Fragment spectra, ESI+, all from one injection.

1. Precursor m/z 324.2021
[55.0548, 9] C4H7+,[59.0496, 28] C3H7O+,[70.0655, 26],[71.0495, 12] C4H7O+,[79.0545, 11] C6H7+,[84.0809, 18],[85.0284, 9] C4H5O2+,[85.0650, 8] C5H9O+,[86.0965, 9],[93.0700, 6] C7H9+,[95.0856, 11] C7H11+,[97.0649, 100] C6H9O+,[98.0682, 8],[99.0442, 21] C5H7O2+,[99.0806, 11] C6H11O+,[101.0599, 38] C5H9O2+,[109.0650, 7] C7H9O+,[109.1012, 6] C8H13+,[111.0441, 6] C6H7O2+,[111.0807, 8] C7H11O+,[113.0599, 11] C6H9O2+,[115.0756, 14] C6H11O2+,[123.0807, 24],[125.0601, 10] C7H9O2+,[127.0392, 6] C6H7O3+,[131.0707, 32] C6H11O3+,[221.1149, 6],[306.1809, 6]
Assignment: The ion is C14H30NO7+. Retention time: 127 s.

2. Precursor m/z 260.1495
[81.0700, 8] C6H9+,[95.0856, 46] C7H11+,[97.0649, 64] C6H9O+,[99.0441, 8] C5H7O2+,[101.0598, 29] C5H9O2+,[109.0650, 75] C7H9O+,[109.1014, 63] C8H13+,[111.0442, 12] C6H7O2+,[111.0806, 9] C7H11O+,[115.0756, 8] C6H11O2+,[119.0858, 8] C9H11+,[121.0650, 7] C8H9O+,[121.1014, 11],[123.0807, 40],[125.0600, 9] C7H9O2+,[137.0965, 67],[139.0757, 27] C8H11O2+,[147.0807, 19] C10H11O+,[155.1069, 22] C9H15O2+,[165.0912, 39] C10H13O2+ (C2H9NO3 lost),[167.0704, 15] C9H11O3+ (C3H11NO2 lost),[169.0861, 100] C9H13O3+ (C3H9NO2 lost),[179.1069, 31] C11H15O2+ (CH7NO3 lost),[183.1020, 16] C10H15O3+ (C2H7NO2 lost),[185.0812, 10] C9H13O4+ (C3H9NO lost),[225.1123, 10] C12H17O4+ (H2O + NH3 lost),[227.0916, 11],[227.1279, 9]
Assignment: The ion is C12H22NO5+. Retention time: 128 s.

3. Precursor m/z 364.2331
[59.0496, 11] C3H7O+,[81.0702, 9] C6H9+,[84.0809, 9],[86.0966, 8],[95.0856, 7] C7H11+,[97.0649, 33] C6H9O+,[99.0442, 6] C5H7O2+,[101.0598, 100] C5H9O2+,[102.0633, 7],[109.0650, 50] C7H9O+,[109.1014, 6] C8H13+,[111.0443, 23] C6H7O2+,[113.0599, 7] C6H9O2+,[113.0964, 8] C7H13O+,[115.0756, 25] C6H11O2+,[123.0807, 51],[125.0601, 25] C7H9O2+,[127.0759, 13] C7H11O2+,[137.0966, 11],[139.0757, 27] C8H11O2+,[141.0915, 7] C8H13O2+,[151.0757, 9] C9H11O2+,[155.1070, 9] C9H15O2+,[169.0861, 66] C9H13O3+,[170.0894, 7],[185.0813, 8] C9H13O4+,[251.1282, 6] C14H19O4+,[364.2332, 46] C17H34NO7+ (precursor)
Assignment: Ion C17H34NO7+, likely [M+NH4]+ of C17H30O7; structure open. Retention time: 129 s.

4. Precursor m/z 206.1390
[59.0496, 69] C3H7O+,[71.0495, 8] C4H7O+,[83.0494, 4] C5H7O+,[84.9600, 4],[91.8896, 4],[95.0856, 48] C7H11+,[96.0890, 4],[97.0649, 37] C6H9O+,[99.0443, 5] C5H7O2+,[99.0806, 90] C6H11O+,[100.0841, 7],[101.0599, 100] C5H9O2+,[102.0635, 4],[109.0653, 5] C7H9O+ (C2H11NO3 lost),[110.0683, 4],[111.0809, 5] C7H11O+ (C2H9NO3 lost),[116.0533, 5],[123.0807, 51],[124.0844, 6],[131.0709, 7] C6H11O3+ (C3H9NO lost),[141.0913, 8] C8H13O2+ (CH7NO2 lost),[161.0965, 4],[162.0555, 5],[165.0916, 6],[170.0898, 6],[171.1016, 17] C9H15O3+ (H2O + NH3 lost),[184.9700, 4],[189.1126, 13] C9H17O4+ (NH3 lost)
Assignment: Ion C9H20NO4+, likely [M+NH4]+ of C9H16O4; structure open. Retention time: 132 s.

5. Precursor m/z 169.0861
[69.0339, 7] C4H5O+,[79.0545, 5] C6H7+ (C3H6O3 lost),[81.0701, 35] C6H9+ (C3H4O3 lost),[82.0734, 2],[85.0649, 4],[95.0857, 3],[97.0649, 3],[99.0806, 7] C6H11O+ (C3H2O2 lost),[109.0650, 100] C7H9O+ (C2H4O2 lost),[110.0684, 8],[111.0443, 45] C6H7O2+ (C3H6O lost),[111.0806, 5] C7H11O+ (C2H2O2 lost),[112.0477, 3],[123.0807, 53],[124.0841, 5],[125.0965, 3],[127.0757, 21] C7H11O2+ (C2H2O lost),[141.0914, 4] C8H13O2+ (CO lost),[151.0756, 10] C9H11O2+ (H2O lost),[153.0912, 2],[169.0862, 29] C9H13O3+ (precursor)
Assignment: The ion is C9H13O3+. Retention time: 133 s.

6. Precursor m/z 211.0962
[81.0701, 14] C6H9+,[85.0285, 4] C4H5O2+,[93.0700, 4] C7H9+,[95.0493, 5] C6H7O+,[95.0857, 4] C7H11+,[107.0858, 14] C8H11+,[109.0650, 100] C7H9O+,[109.1015, 5] C8H13+,[110.0683, 6],[111.0443, 30] C6H7O2+,[111.0808, 6] C7H11O+,[123.0419, 55],[123.0807, 28],[133.0651, 4] C9H9O+ (C2H6O3 lost),[135.0444, 5] C8H7O2+ (C3H8O2 lost),[135.0809, 6] C9H11O+ (C2H4O3 lost),[147.0808, 4] C10H11O+ (CH2O2 + H2O lost),[149.0966, 4] C10H13O+ (CH2O3 lost),[151.0756, 70] C9H11O2+ (C2H4O2 lost),[151.1120, 7],[152.0788, 7],[153.0549, 100] C8H9O3+ (C3H6O lost),[153.0911, 8] C9H13O2+ (C2H2O2 lost),[154.0582, 7],[165.0913, 34] C10H13O2+ (CH2O2 lost),[169.0862, 7] C9H13O3+ (C2H2O lost),[193.0866, 8] C11H13O3+ (H2O lost),[211.0953, 16] C11H15O4+ (precursor)
Assignment: Ion C11H15O4+, likely [M+H]+ of C11H14O4; structure open. Retention time: 133 s.

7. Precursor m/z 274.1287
[59.0497, 5] C3H7O+,[97.0649, 6] C6H9O+,[101.0599, 100] C5H9O2+,[102.0632, 6],[109.0650, 8] C7H9O+,[111.0443, 36] C6H7O2+,[111.0806, 5] C7H11O+,[123.0807, 5],[139.0758, 29] C8H11O2+,[151.0757, 10] C9H11O2+,[153.0549, 9] C8H9O3+,[153.0912, 4] C9H13O2+,[155.0705, 3],[163.0755, 4] C10H11O2+,[165.0913, 4] C10H13O2+,[169.0862, 8] C9H13O3+,[181.0863, 10] C10H13O3+ (C2H7NO3 lost),[193.0866, 4] C11H13O3+ (CH7NO3 lost),[199.0971, 6] C10H15O4+ (C2H5NO2 lost),[201.0765, 4],[203.0709, 9] C12H11O3+ (H9NO3 lost),[211.0969, 6] C11H15O4+ (CH5NO2 lost),[221.0811, 9] C12H13O4+ (2 H2O + NH3 lost),[239.0916, 68] C12H15O5+ (H2O + NH3 lost),[240.0950, 9],[241.1073, 7],[257.1026, 3],[274.1286, 3] C12H20NO6+ (precursor)
Assignment: The ion is C12H20NO6+. Retention time: 134 s.

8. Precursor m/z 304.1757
[59.0496, 7] C3H7O+,[81.0701, 7] C6H9+,[85.0286, 6] C4H5O2+,[97.0649, 11] C6H9O+,[101.0598, 53] C5H9O2+,[103.0391, 41] C4H7O3+,[109.0650, 35] C7H9O+,[111.0442, 27] C6H7O2+,[121.1014, 24],[123.0807, 21],[123.1171, 10] C9H15+,[125.0600, 17] C7H9O2+,[127.0757, 87] C7H11O2+,[128.0791, 7],[139.1122, 42] C9H15O+,[157.1225, 16] C9H17O2+,[165.0912, 26] C10H13O2+,[167.1069, 34] C10H15O2+,[169.0861, 100] C9H13O3+,[170.0894, 11],[183.1020, 20] C10H15O3+,[185.1177, 58] C10H17O3+,[186.1211, 7],[187.1122, 9] C13H15O+,[205.1227, 10] C13H17O2+ (CH9NO4 lost),[251.1279, 21] C14H19O4+ (2 H2O + NH3 lost),[269.1385, 19] C14H21O5+ (H2O + NH3 lost),[287.1491, 23] C14H23O6+ (NH3 lost)
Assignment: Ion C14H26NO6+, likely [M+NH4]+ of C14H22O6; structure open. Retention time: 135 s.

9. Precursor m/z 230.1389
[85.0286, 5] C4H5O2+,[93.0700, 18] C7H9+,[95.0492, 5] C6H7O+,[97.0649, 9] C6H9O+,[99.0441, 7] C5H7O2+,[107.0857, 62] C8H11+,[109.0650, 100] C7H9O+,[110.0683, 8],[111.0806, 10] C7H11O+,[114.0916, 5],[121.0889, 8],[123.0807, 16],[125.0964, 11] C8H13O+,[127.0757, 5] C7H11O2+,[135.0808, 30] C9H11O+ (C2H9NO3 lost),[137.0602, 6] C8H9O2+ (C3H11NO2 lost),[149.0964, 12] C10H13O+ (CH7NO3 lost),[151.0756, 12] C9H11O2+ (C2H9NO2 lost),[153.0913, 79] C9H13O2+ (C2H7NO2 lost),[154.0946, 7],[155.0705, 6] C8H11O3+ (C3H9NO lost),[167.1069, 12] C10H15O2+ (CH5NO2 lost),[169.0861, 21] C9H13O3+ (C2H7NO lost),[171.1016, 5] C9H15O3+ (C2H5NO lost),[177.0914, 22] C11H13O2+ (2 H2O + NH3 lost),[193.0866, 12],[195.1022, 17] C11H15O3+ (H2O + NH3 lost),[213.1125, 32] C11H17O4+ (NH3 lost)
Assignment: The ion is C11H20NO4+. Retention time: 135 s.

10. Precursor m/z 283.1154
[84.0810, 4],[89.0599, 7] C4H9O2+,[95.0857, 6] C7H11+,[97.0650, 13] C6H9O+,[101.0598, 6] C5H9O2+,[109.0650, 11] C7H9O+,[111.0443, 8] C6H7O2+,[111.0807, 6] C7H11O+,[113.0600, 4] C6H9O2+,[115.0757, 11] C6H11O2+,[121.1016, 5],[123.0419, 18] C5H8NaO2+,[123.0807, 29],[125.0213, 8] C4H6NaO3+,[125.0601, 6] C7H9O2+,[137.0965, 4],[139.0759, 6] C8H11O2+,[149.0964, 6] C10H13O+,[163.0741, 4] C8H12NaO2+,[177.0898, 6] C9H14NaO2+,[179.1071, 5] C11H15O2+,[181.0839, 29] C8H14NaO3+,[195.1005, 7] C9H16NaO3+ (C3H4O3 lost),[207.1019, 5] C12H15O3+ (H5NaO3 lost),[209.0789, 53] C9H14NaO4+ (C3H6O2 lost),[225.0737, 6] C9H14NaO5+ (C3H6O lost),[267.1227, 4],[283.1157, 100] C12H20NaO6+ (precursor)
Assignment: Ion C12H20NaO6+, likely [M+Na]+ of C12H20O6; structure open. Retention time: 136 s.

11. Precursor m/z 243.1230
[55.0548, 8] C4H7+,[57.0340, 22] C3H5O+,[69.0702, 18] C5H9+,[79.0544, 8] C6H7+,[86.0966, 12],[95.0856, 6] C7H11+,[97.0649, 100] C6H9O+,[98.0683, 7],[99.0442, 5] C5H7O2+,[101.0599, 15] C5H9O2+,[109.0650, 12] C7H9O+,[109.1014, 8] C8H13+,[111.0443, 18] C6H7O2+,[115.0756, 56] C6H11O2+,[121.0651, 5] C8H9O+,[123.0807, 15],[125.0601, 13] C7H9O2+,[137.0965, 11],[139.0759, 9] C8H11O2+,[147.0808, 7] C10H11O+ (C2H8O4 lost),[149.0600, 5] C9H9O2+ (C3H10O3 lost),[163.0755, 7] C10H11O2+ (C2H8O3 lost),[165.0913, 8] C10H13O2+ (C2H6O3 lost),[167.0706, 12] C9H11O3+ (C3H8O2 lost),[169.0862, 9] C9H13O3+ (C3H6O2 lost),[179.1070, 7] C11H15O2+ (CH2O2 + H2O lost),[185.0813, 11] C9H13O4+ (C3H6O lost),[209.0811, 10] C11H13O4+ (CH6O lost)
Assignment: Ion C12H19O5+; neutral C12H18O5, RDBE 4; structure open. Retention time: 137 s.

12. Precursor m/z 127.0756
[55.0548, 60] C4H7+ (C3H4O2 lost),[57.0340, 20] C3H5O+ (C4H6O lost),[67.0546, 10] C5H7+ (C2H4O2 lost),[69.0339, 11] C4H5O+ (C3H6O lost),[69.0703, 50] C5H9+ (C2H2O2 lost),[71.0495, 46] C4H7O+ (C3H4O lost),[73.0651, 16] C4H9O+ (C3H2O lost),[79.0545, 27] C6H7+ (CH4O2 lost),[81.0701, 100] C6H9+ (CH2O2 lost),[82.0653, 26],[83.0493, 34] C5H7O+ (C2H4O lost),[83.0857, 89] C6H11+ (CO2 lost),[84.0446, 12],[84.9599, 25],[85.0650, 13] C5H9O+ (C2H2O lost),[86.9928, 9],[99.0806, 10] C6H11O+ (CO lost),[100.0245, 27],[100.0758, 11],[105.0035, 23],[108.0446, 21],[109.0287, 22],[109.0650, 61] C7H9O+ (H2O lost),[109.1014, 10],[111.0442, 9] C6H7O2+ (CH4 lost),[111.0807, 20],[118.0350, 8],[127.0757, 58] C7H11O2+ (precursor)
Assignment: The ion is C7H11O2+. Retention time: 137 s.

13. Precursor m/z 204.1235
[55.0548, 3],[59.0497, 4],[71.0494, 5] C4H7O+,[81.0701, 12] C6H9+,[95.0856, 17] C7H11+,[97.0649, 16] C6H9O+,[99.0442, 42] C5H7O2+,[99.0805, 16] C6H11O+,[101.0599, 8] C5H9O2+,[107.0857, 4],[109.0650, 58] C7H9O+ (C2H9NO3 lost),[110.0683, 5],[111.0443, 10] C6H7O2+ (C3H11NO2 lost),[111.0807, 4],[113.0597, 4] C6H9O2+ (C3H9NO2 lost),[115.0757, 4] C6H11O2+ (C3H7NO2 lost),[121.1015, 4],[123.0807, 48],[124.0842, 4],[127.0757, 9] C7H11O2+ (C2H7NO2 lost),[141.0914, 100] C8H13O2+ (CH5NO2 lost),[142.0947, 8],[151.0756, 55] C9H11O2+ (2 H2O + NH3 lost),[167.1068, 4],[169.0862, 78] C9H13O3+ (H2O + NH3 lost),[170.0895, 9],[187.0970, 98] C9H15O4+ (NH3 lost),[188.1002, 11]
Assignment: Ion C9H18NO4+, likely [M+NH4]+ of C9H14O4; structure open. Retention time: 137 s.

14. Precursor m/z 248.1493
[59.0497, 23] C3H7O+,[71.0495, 17] C4H7O+,[83.0857, 17] C6H11+,[85.0287, 14] C4H5O2+,[85.0650, 23] C5H9O+,[97.0649, 33] C6H9O+,[99.0442, 52] C5H7O2+,[101.0599, 62] C5H9O2+,[103.0391, 47] C4H7O3+,[103.0755, 13] C5H11O2+,[107.0857, 16] C8H11+,[109.1013, 14] C8H13+,[111.0807, 30] C7H11O+,[113.0599, 58] C6H9O2+,[121.1014, 17],[123.0807, 44],[127.0757, 28] C7H11O2+,[129.0914, 100] C7H13O2+,[131.0707, 43] C6H11O3+,[149.0964, 71] C10H13O+ (CH9NO4 lost),[151.1120, 26] C10H15O+ (CH7NO4 lost),[153.0913, 35] C9H13O2+ (C2H9NO3 lost),[167.1069, 17] C10H15O2+ (CH7NO3 lost),[177.0914, 85] C11H13O2+ (H9NO3 lost),[178.0948, 16],[179.1072, 14],[195.1022, 84] C11H15O3+ (2 H2O + NH3 lost),[213.1125, 71] C11H17O4+ (H2O + NH3 lost)
Assignment: The ion is C11H22NO5+. Retention time: 137 s.

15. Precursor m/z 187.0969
[59.0496, 8] C3H7O+,[71.0495, 9] C4H7O+,[79.0545, 4] C6H7+,[81.0701, 36] C6H9+,[83.0493, 5] C5H7O+,[85.0650, 9] C5H9O+,[95.0856, 28] C7H11+ (C2H4O4 lost),[97.0650, 8] C6H9O+ (C3H6O3 lost),[99.0442, 18] C5H7O2+ (C4H8O2 lost),[99.0806, 8] C6H11O+ (C3H4O3 lost),[101.0599, 18] C5H9O2+ (C4H6O2 lost),[105.0701, 4],[107.0857, 4],[109.0651, 100] C7H9O+ (C2H6O3 lost),[110.0684, 11],[111.0443, 11] C6H7O2+ (C3H8O2 lost),[111.0807, 10] C7H11O+ (C2H4O3 lost),[113.0601, 5] C6H9O2+ (C3H6O2 lost),[123.0807, 55],[124.0841, 5],[125.0964, 11] C8H13O+ (CH2O3 lost),[127.0757, 33] C7H11O2+ (C2H4O2 lost),[141.0914, 33] C8H13O2+ (CH2O2 lost),[151.0756, 21] C9H11O2+ (2 H2O lost),[153.0914, 5],[163.9404, 4],[169.0862, 14] C9H13O3+ (H2O lost),[187.0968, 6] C9H15O4+ (precursor)
Assignment: The ion is C9H15O4+. Retention time: 138 s.

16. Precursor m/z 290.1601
[97.0649, 12] C6H9O+,[99.0441, 6] C5H7O2+,[101.0599, 28] C5H9O2+,[109.0650, 24] C7H9O+,[111.0443, 16] C6H7O2+,[111.0806, 7] C7H11O+,[113.0598, 5] C6H9O2+,[115.0756, 9] C6H11O2+,[121.1014, 11],[123.0807, 15],[123.1171, 6] C9H15+,[127.0756, 39] C7H11O2+,[129.0549, 12] C6H9O3+,[139.1121, 20] C9H15O+,[153.0912, 4] C9H13O2+,[157.1224, 8] C9H17O2+,[167.1069, 21] C10H15O2+,[169.0861, 100] C9H13O3+,[170.0894, 10],[185.1177, 21] C10H17O3+,[191.1071, 5] C12H15O2+ (CH9NO4 lost),[209.1174, 5] C12H17O3+ (CH7NO3 lost),[211.1333, 6] C12H19O3+ (CH5NO3 lost),[227.1279, 18] C12H19O4+ (CH5NO2 lost),[237.1121, 5] C13H17O4+ (2 H2O + NH3 lost),[255.1228, 7] C13H19O5+ (H2O + NH3 lost),[273.1335, 12] C13H21O6+ (NH3 lost),[290.1601, 5] C13H24NO6+ (precursor)
Assignment: The ion is C13H24NO6+. Retention time: 139 s.

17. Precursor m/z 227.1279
[81.0701, 16] C6H9+,[93.0700, 6] C7H9+,[95.0856, 7] C7H11+,[97.0650, 11] C6H9O+,[100.1122, 8],[107.0857, 12] C8H11+,[109.0650, 92] C7H9O+,[110.0684, 6],[111.0443, 21] C6H7O2+,[113.0599, 12] C6H9O2+,[121.1015, 34],[123.0807, 100],[124.0841, 8],[131.0706, 9] C6H11O3+ (C6H8O lost),[135.0808, 12] C9H11O+ (C3H8O3 lost),[139.1121, 10] C9H15O+ (C3H4O3 lost),[141.0915, 8] C8H13O2+ (C4H6O2 lost),[145.1015, 6] C11H13+ (CH6O4 lost),[149.0964, 21] C10H13O+ (C2H6O3 lost),[151.0756, 10] C9H11O2+ (C3H8O2 lost),[163.1119, 12] C11H15O+ (CH2O2 + H2O lost),[165.0913, 6] C10H13O2+ (C2H6O2 lost),[167.1069, 9] C10H15O2+ (C2H4O2 lost),[169.0862, 82] C9H13O3+ (C3H6O lost),[170.0896, 10],[191.1071, 12] C12H15O2+ (2 H2O lost),[193.0866, 7] C11H13O3+ (CH6O lost),[227.1282, 8] C12H19O4+ (precursor)
Assignment: The ion is C12H19O4+. Retention time: 139 s.

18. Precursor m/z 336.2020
[59.0496, 13] C3H7O+,[73.0651, 9] C4H9O+,[81.0701, 13] C6H9+,[83.0493, 13] C5H7O+,[97.0649, 20] C6H9O+,[99.0442, 4] C5H7O2+,[99.0806, 4],[101.0599, 100] C5H9O2+,[102.0632, 6],[109.0650, 67] C7H9O+,[110.0683, 4],[111.0443, 25] C6H7O2+,[115.0756, 10] C6H11O2+,[123.0807, 29],[125.0601, 59] C7H9O2+,[126.0633, 5],[127.0757, 12] C7H11O2+,[131.0707, 4],[135.0444, 6] C8H7O2+,[141.0913, 4],[151.0757, 5] C9H11O2+,[153.0548, 5] C8H9O3+,[169.0862, 53] C9H13O3+,[170.0896, 6],[205.1227, 10] C13H17O2+,[209.1177, 9] C12H17O3+,[233.1175, 8] C14H17O3+,[251.1280, 15] C14H19O4+ (CH11NO3 lost)
Assignment: Ion C15H30NO7+, likely [M+NH4]+ of C15H26O7; structure open. Retention time: 140 s.

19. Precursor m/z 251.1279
[79.0545, 3],[83.0493, 28] C5H7O+,[86.0966, 4],[97.0649, 25] C6H9O+,[99.0443, 3],[101.0599, 4],[107.0494, 3],[107.0856, 4] C8H11+,[109.0651, 12] C7H9O+,[111.0443, 13] C6H7O2+,[111.0807, 2],[113.0599, 4],[115.0757, 3],[123.0807, 7],[125.0600, 100] C7H9O2+,[126.0634, 8],[127.0758, 4],[135.0444, 14] C8H7O2+,[145.1017, 3],[153.0548, 9] C8H9O3+ (C6H10O lost),[163.1118, 7] C11H15O+ (C3H4O3 lost),[191.1053, 6],[193.0857, 3],[205.0845, 3],[205.1227, 16] C13H17O2+ (CH2O2 lost),[209.1177, 11] C12H17O3+ (C2H2O lost),[233.1175, 11] C14H17O3+ (H2O lost),[251.1277, 15] C14H19O4+ (precursor)
Assignment: The ion is C14H19O4+. Retention time: 140 s.

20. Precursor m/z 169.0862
[55.0547, 4],[69.0702, 6] C5H9+,[79.0544, 5] C6H7+ (C3H6O3 lost),[81.0701, 40] C6H9+ (C3H4O3 lost),[82.0734, 2],[83.0857, 7],[93.0699, 7] C7H9+ (C2H4O3 lost),[95.0856, 2] C7H11+ (C2H2O3 lost),[107.0857, 7] C8H11+ (CH2O3 lost),[109.0650, 100] C7H9O+ (C2H4O2 lost),[110.0683, 8],[111.0442, 14] C6H7O2+ (C3H6O lost),[111.0805, 27] C7H11O+ (C2H2O2 lost),[123.0806, 27],[124.0841, 3],[125.0964, 19] C8H13O+ (CO2 lost),[127.0756, 2] C7H11O2+ (C2H2O lost),[151.0391, 9],[153.0912, 5],[169.0861, 2] C9H13O3+ (precursor)
Assignment: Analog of 4-hydroxy-3-methylbenzoic acid (Cc1cc(C(=O)O)ccc1O); mass difference +16.0313, +CH4. Ion C9H13O3+, neutral C9H12O3. The link is tentative. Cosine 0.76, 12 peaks. May be an in-source fragment of scan 18. Retention time: 144 s.

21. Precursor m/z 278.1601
[55.0548, 6] C4H7+,[57.0340, 11] C3H5O+,[69.0702, 11] C5H9+,[85.0286, 6] C4H5O2+,[95.0856, 14] C7H11+,[97.0649, 100] C6H9O+,[98.0683, 6],[99.0442, 8] C5H7O2+,[101.0598, 20] C5H9O2+,[109.0650, 13] C7H9O+,[109.1014, 11] C8H13+,[111.0443, 9] C6H7O2+,[113.0599, 11] C6H9O2+,[115.0756, 85] C6H11O2+,[116.0789, 6],[117.0548, 24] C5H9O3+,[120.0811, 9],[123.0807, 19],[125.0600, 19] C7H9O2+,[127.0756, 5] C7H11O2+,[137.0965, 15],[143.0706, 6] C7H11O3+,[155.1069, 16] C9H15O2+,[165.0913, 17] C10H13O2+,[169.0861, 12] C9H13O3+,[183.1020, 13] C10H15O3+ (C2H9NO3 lost),[197.1178, 8] C11H17O3+ (CH7NO3 lost),[243.1230, 13] C12H19O5+ (H2O + NH3 lost)
Assignment: The ion is C12H24NO6+. Retention time: 144 s.

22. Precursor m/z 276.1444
[89.0234, 13] C3H5O3+,[95.0856, 13] C7H11+,[97.0649, 79] C6H9O+,[99.0442, 20] C5H7O2+,[101.0599, 33] C5H9O2+,[109.0650, 20] C7H9O+,[111.0443, 22] C6H7O2+,[111.0806, 24] C7H11O+,[113.0598, 22] C6H9O2+,[115.0756, 89] C6H11O2+,[117.0548, 16] C5H9O3+,[123.0443, 24] C7H7O2+,[123.0807, 67],[125.0600, 17] C7H9O2+,[127.0756, 14] C7H11O2+,[137.0965, 18],[139.0757, 100] C8H11O2+,[153.0912, 31] C9H13O2+,[155.0704, 26] C8H11O3+,[155.1068, 30] C9H15O2+,[163.0754, 20] C10H11O2+,[165.0912, 13] C10H13O2+,[173.0811, 15] C8H13O4+,[181.0862, 15] C10H13O3+ (C2H9NO3 lost),[183.1020, 15] C10H15O3+ (C2H7NO3 lost),[201.0762, 32] C9H13O5+ (C3H9NO lost),[241.1071, 58] C12H17O5+ (H2O + NH3 lost),[259.1177, 39] C12H19O6+ (NH3 lost)
Assignment: The ion is C12H22NO6+. Retention time: 145 s.

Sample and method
Sample origin: Mus musculus
Mass spectrometer: Q Exactive
This injection: material: feces; treatment: mono-colonized with Bacteroides uniformis
Study: Mono-Colonized GF Reporter Mice
